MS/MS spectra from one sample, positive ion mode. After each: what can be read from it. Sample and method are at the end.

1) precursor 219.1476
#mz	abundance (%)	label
133.0732	6
135.0886	5
147.0899	23	C9H11N2+ loss of C4H8O
148.0980	57
149.1067	7	C9H13N2+ loss of C4H6O
161.1026	5
173.1035	8
174.1140	6
175.1217	53	C11H15N2+ loss of C2H4O
199.1228	5
200.1277	8
201.1358	10	C13H17N2+ loss of H2O
203.1160	100	C12H15N2O+ loss of CH4
204.1170	5
219.1467	58	precursor
ID: Best ion formula, uncertain: C13H19N2O+. Retention 142 s.

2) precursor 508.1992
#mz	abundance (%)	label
73.0282	10	C3H5O2+
85.0255	9
97.0271	12	C5H5O2+
115.0361	10
127.0374	14	C6H7O3+
133.0473	8	C5H9O4+
137.0578	100	C8H9O2+
138.0623	10
145.0464	8
147.0404	11
163.0368	17	C9H7O3+
167.0331	9	C8H7O4+
179.0668	33
192.0626	7	C10H10NO3+
197.0806	8	C10H13O4+
345.0561	7
346.0935	11	C10H20NO12+ loss of C11H14O
506.2052	8
ID: C21H34NO13+; most likely C21H30O13 as [M+NH4]+. No structure assigned. Class: Organooxygen compounds. Retention 151 s.

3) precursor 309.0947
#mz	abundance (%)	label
69.0316	1
89.0393	3
107.0474	1
111.0438	2
117.0318	8	C8H5O+ loss of C7H12O6
123.0424	2
135.0427	26	C8H7O2+ loss of C7H10O5
136.0421	3
145.0260	20	C9H5O2+ loss of C6H12O5
146.0295	1
163.0372	100	C9H7O3+ loss of C6H10O4
164.0397	7
164.1055	2
189.0955	1
208.0960	5
210.1087	1
236.0908	5
278.0996	1
ID: Composition C15H17O7+; not identified further. Class: Cinnamic acids and derivatives. Retention 158 s.

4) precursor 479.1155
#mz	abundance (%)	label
84.0844	5
139.0361	29	C7H7O3+
147.0416	5	C9H7O2+
163.0345	7
167.0312	23	C8H7O4+
177.0156	81	C9H5O4+
177.0513	13	C10H9O3+
178.0180	10
276.1376	5
317.0631	100	C16H13O7+ loss of C6H10O5
318.0627	25
319.0656	5
321.0915	20	C16H17O7+ loss of C6H6O5
348.1292	7
459.1796	5
477.1642	5
477.2250	6
477.2577	8
ID: Composition C22H23O12+; not identified further. Retention 158 s.

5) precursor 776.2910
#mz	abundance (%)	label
142.0859	7	C7H12NO2+
145.0485	4
147.0424	100	C9H7O2+
148.0455	5
160.0934	9
165.0522	7	C9H9O3+
167.0332	5	C8H7O4+
291.0859	11	C15H15O6+
293.0944	7	C22H13O+
303.0483	11	C15H11O7+
309.0944	12	C15H17O7+
317.0648	10	C16H13O7+
450.1692	3
465.1013	5
468.1821	9	C22H30NO10+
479.1174	4
774.2474	6
776.2947	4	precursor
ID: Composition C34H50NO19+; not identified further. Retention 160 s.

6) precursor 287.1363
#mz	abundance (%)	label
170.0951	11	C12H12N+ loss of C4H7NO3
182.0816	31	C9H12NO3+ loss of C7H7N
193.0750	12	C13H9N2+ loss of C3H10O3
195.0886	10	C13H11N2+ loss of C3H8O3
206.0818	19
207.0879	17
208.0968	45	C11H14NO3+ loss of C5H5N
209.1054	41	C14H13N2+ loss of C2H6O3
210.1077	6
219.0878	10
220.0964	5	C12H14NO3+ loss of C4H5N
221.1025	6
223.1192	9
233.1059	17	C16H13N2+ loss of 3 H2O
251.1152	34	C16H15N2O+ loss of 2 H2O
269.1253	100	C16H17N2O2+ loss of H2O
270.1292	10
287.1351	5	precursor
ID: C16H19N2O3+; most likely C16H18N2O3 as [M+H]+. No structure assigned. Class: Harmala alkaloids. Retention 162 s.
Chance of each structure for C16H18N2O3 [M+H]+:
- 5-(9H-pyrido[3,4-b]indol-1-yl)pentane-1,2,5-triol, OCC(O)CCC(O)c1nccc2c1[nH]c1ccccc12 (in silico), p=0.07
- CC(C(O)CO)C(O)c1nccc2c1[nH]c1ccccc12 (in silico), p=0.05
- OCC(O)C(O)CCc1nccc2c1[nH]c1ccccc12 (in silico), p=0.03
- other, p=0.85

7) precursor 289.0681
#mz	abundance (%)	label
107.0482	29	C7H7O+ loss of C8H6O5
119.0462	6
121.0271	9	C7H5O2+ loss of C8H8O4
123.0424	4	C7H7O2+ loss of C8H6O4
135.0412	4	C8H7O2+ loss of C7H6O4
141.0688	5	C11H9+ loss of C4H4O6
147.0430	12	C9H7O2+ loss of C6H6O4
147.0806	4
149.0214	61	C8H5O3+ loss of C7H8O3
153.0164	100	C7H5O4+ loss of C8H8O2
154.0213	4
169.0643	4
197.0570	10	C13H9O2+ loss of C2H4O4
215.0679	81	C13H11O3+ loss of C2H2O3
216.0707	9
242.0548	4
243.0627	14	C14H11O4+ loss of CH2O2
271.0513	4
ID: C15H13O6+; most likely C15H12O6 as [M+H]+. No structure assigned. Retention 167 s.
Chance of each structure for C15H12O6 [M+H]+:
- Dihydrokaempferol, O=C1c2c(O)cc(O)cc2OC(c2ccc(O)cc2)C1O, p=0.23
- 2-hydroxy-2,3-dihydrogenistein, O=C1c2c(O)cc(O)cc2OC(O)C1c1ccc(O)cc1, p=0.04
- other, p=0.73

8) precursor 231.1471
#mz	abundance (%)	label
91.0506	3
135.0905	5	C8H11N2+ loss of C6H8O
147.0890	5	C9H11N2+ loss of C5H8O
150.1066	3
161.1059	8	C10H13N2+ loss of C4H6O
172.1100	4	C12H14N+ loss of C2H5NO
185.1064	28	C12H13N2+ loss of C2H6O
186.1103	5
211.1215	4
213.1382	19	C14H17N2+ loss of H2O
216.1347	3
231.1466	100	precursor
ID: Formula C14H18N2O ([M+H]+), rings plus double bonds: 7. No structure assigned. Retention 168 s.

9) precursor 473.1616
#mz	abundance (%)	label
83.0481	2
111.0426	3
119.0471	3
129.0527	1
147.0419	100	C9H7O2+
148.0456	11
165.0530	2
169.0478	2
173.0576	1
213.0889	2
222.1091	1
293.0992	25	C15H17O6+ loss of C6H12O6
294.1032	4
ID: C21H29O12+; most likely C21H28O12 as [M+H]+. No structure assigned. Retention 175 s.
Chance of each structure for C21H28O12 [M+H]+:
- CC1OC(OCC2OC(O)C(O)C(O)C2O)C(O)C(O)C1OC(=O)C=Cc1ccc(O)cc1 (in silico), p=0.10
- CC1OC(OCC2OC(O)C(O)C(O)C2O)C(OC(=O)C=Cc2ccc(O)cc2)C(O)C1O (in silico), p=0.05
- other, p=0.85

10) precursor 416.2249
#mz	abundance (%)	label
81.0679	5	C6H9+
84.0802	7	C5H10N+
99.0434	5	C5H7O2+
102.0910	7	C5H12NO+
115.0366	8	C5H7O3+
123.1152	23	C9H15+
145.0481	25	C6H9O4+
146.0565	7
147.0406	6
159.0631	22	C7H11O4+
167.0314	7	C8H7O4+
202.1054	100	C9H16NO4+
203.1105	10
204.1112	5
216.1206	65	C10H18NO4+
217.1202	8	C14H17O2+ loss of C6H17NO6
242.1333	5
416.2266	20	precursor
ID: C20H34NO8+; most likely C20H33NO8 as [M+H]+. No structure assigned. Retention 177 s.
Chance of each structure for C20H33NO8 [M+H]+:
- COC(=O)CCC(=O)OC1CC(C)(C)N(CCOC(=O)CCC(=O)O)C(C)(C)C1 (in silico), p=0.21
- other, p=0.79

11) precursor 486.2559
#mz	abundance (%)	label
117.0305	5
145.0260	12
147.0416	16
177.0518	43
178.0533	7
203.0210	7
222.1101	38	C12H16NO3+
257.0303	7
271.0490	4
295.0471	6
302.0399	8	C13H8N3O6+ loss of C13H28
310.2088	8	C16H28N3O3+ loss of C10H8O3
317.0615	100
318.0641	17
321.0677	6
349.0604	5
469.2397	5
486.2560	25	precursor
ID: C26H36N3O6+; most likely C26H35N3O6 as [M+H]+. No structure assigned. Retention 189 s.
Chance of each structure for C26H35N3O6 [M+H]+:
- COc1cc(C=CC(=O)NCCCCNCCCNC(=O)CCc2ccc(O)c(O)c2)ccc1O (in silico), p=0.17
- other, p=0.83

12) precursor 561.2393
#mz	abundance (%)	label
147.0414	10	C9H7O2+
148.0438	2
249.1212	2
251.1364	1
267.1318	2
269.1450	20
270.1485	3
293.0981	1
297.1397	3
298.1417	1
311.1539	2
317.0589	2	C20H10FO3+
379.1785	1
397.1901	2
415.2036	12
416.2055	3
559.2228	11
561.2380	100	precursor
ID: Ion C32H34FN2O6+; neutral C32H33FN2O6, RDBE 17; structure open. Retention 192 s.

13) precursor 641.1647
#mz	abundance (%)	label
147.0407	10
295.0370	4
317.0623	100	C16H13O7+
318.0647	20
319.0683	4
414.0824	4
479.1136	11	C22H23O12+ loss of C6H10O5
639.2459	4
ID: Composition C28H33O17+; not identified further. Class: Flavonoids. Retention 194 s.

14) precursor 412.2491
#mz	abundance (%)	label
81.0699	7	C6H9+
85.0268	4	C4H5O2+
95.0852	19	C7H11+
119.0821	3
133.1021	3
135.1124	5
137.1305	58	C10H17+
138.1342	10
145.0486	4	C6H9O4+
147.0431	4
155.1409	100	C10H19O+
156.1449	10
161.1285	18
179.1412	16	C12H19O+
180.1430	3
197.1510	5	C12H21O2+
215.1605	12	C12H23O3+ loss of C6H15NO6
216.1669	3
ID: C18H38NO9+; most likely C18H34O9 as [M+NH4]+. No structure assigned. Retention 213 s.
Chance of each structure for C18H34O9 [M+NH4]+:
- CC(CCCCCCCC(O)CC(=O)O)OC1OC(CO)C(O)C(O)C1O (in silico), p=0.13
- CC(O)CCCCCCCC(CC(=O)O)OC1OC(CO)C(O)C(O)C1O (in silico), p=0.05
- other, p=0.82

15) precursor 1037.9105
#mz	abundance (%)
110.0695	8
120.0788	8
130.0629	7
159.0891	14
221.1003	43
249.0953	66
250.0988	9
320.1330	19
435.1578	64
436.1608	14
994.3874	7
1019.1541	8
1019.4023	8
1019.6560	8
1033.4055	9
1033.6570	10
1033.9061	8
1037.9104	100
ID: Unassigned. Retention 226 s.

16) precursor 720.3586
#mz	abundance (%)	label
85.0276	13	C4H5O2+
97.0278	6	C5H5O2+
120.0786	3
127.0364	23	C6H7O3+
129.1006	5
145.0470	98	C6H9O4+
146.0508	12
163.0584	48	C6H11O5+
163.1455	20	C12H19+
164.0663	4
164.1505	4
181.1563	37	C12H21O+
182.1588	8
199.1670	100	C12H23O2+
200.1714	19
217.1782	8	C12H25O3+
325.1127	17	C12H21O10+
362.2286	5	C21H32NO4+
ID: C30H58NO18+; most likely C30H54O18 as [M+NH4]+. No structure assigned. Retention 229 s.

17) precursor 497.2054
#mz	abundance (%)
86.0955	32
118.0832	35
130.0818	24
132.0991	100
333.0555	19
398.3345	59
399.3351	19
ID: No annotation. Retention 240 s.

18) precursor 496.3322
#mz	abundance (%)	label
86.0959	4
104.1048	18	C5H14NO+
105.1084	2
124.9976	5	C2H6O4P+
184.0703	100	C5H15NO4P+
185.0723	7
186.0737	2
258.1053	3
313.2712	3
478.3177	3
496.3315	20	precursor
ID: Composition C24H51NO7P+; not identified further. Class: Glycerophospholipids. Retention 391 s.

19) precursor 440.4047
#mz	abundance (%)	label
85.0634	4	C5H9O+
102.0895	15	C5H12NO+
103.0930	2
123.1156	4
124.1186	2
184.1660	2
283.2598	66	C18H35O2+ loss of C9H19NO
284.2617	11
285.2680	2
300.2864	15	C18H38NO2+ loss of C9H16O
301.2884	3
340.3170	100	C21H42NO2+ loss of C6H12O
341.3191	31
342.3230	3
366.3307	2
384.3435	2
440.4051	55	precursor
ID: C27H54NO3+; most likely C27H53NO3 as [M+H]+. No structure assigned. Retention 438 s.
Chance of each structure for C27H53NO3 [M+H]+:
- CCCCCCCCCCCCCCCC(=O)OCCN1C(C)(C)CC(O)CC1(C)C (in silico), p=0.20
- other, p=0.80

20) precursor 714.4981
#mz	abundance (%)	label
109.0982	6
121.0994	7	C9H13+
127.0376	5	C6H7O3+
261.2191	7	C18H29O+
304.2651	6
335.2528	5	C21H35O3+
573.4806	100	C37H65O4+ loss of C2H8NO4P
574.4857	39
575.5033	12	C37H67O4+ loss of C2H6NO4P
664.6180	8
ID: C39H73NO8P+; most likely C39H72NO8P as [M+H]+. No structure assigned. Class: Glycerophospholipids. Retention 454 s.

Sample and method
Organism or sample type: Solanum tuberosum
MS platform: maXis
Preparation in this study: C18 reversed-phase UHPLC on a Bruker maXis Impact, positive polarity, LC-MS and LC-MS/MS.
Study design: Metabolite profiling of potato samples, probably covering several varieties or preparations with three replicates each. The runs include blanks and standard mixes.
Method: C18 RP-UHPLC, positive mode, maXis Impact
Data set: Food potato 2018
Accession: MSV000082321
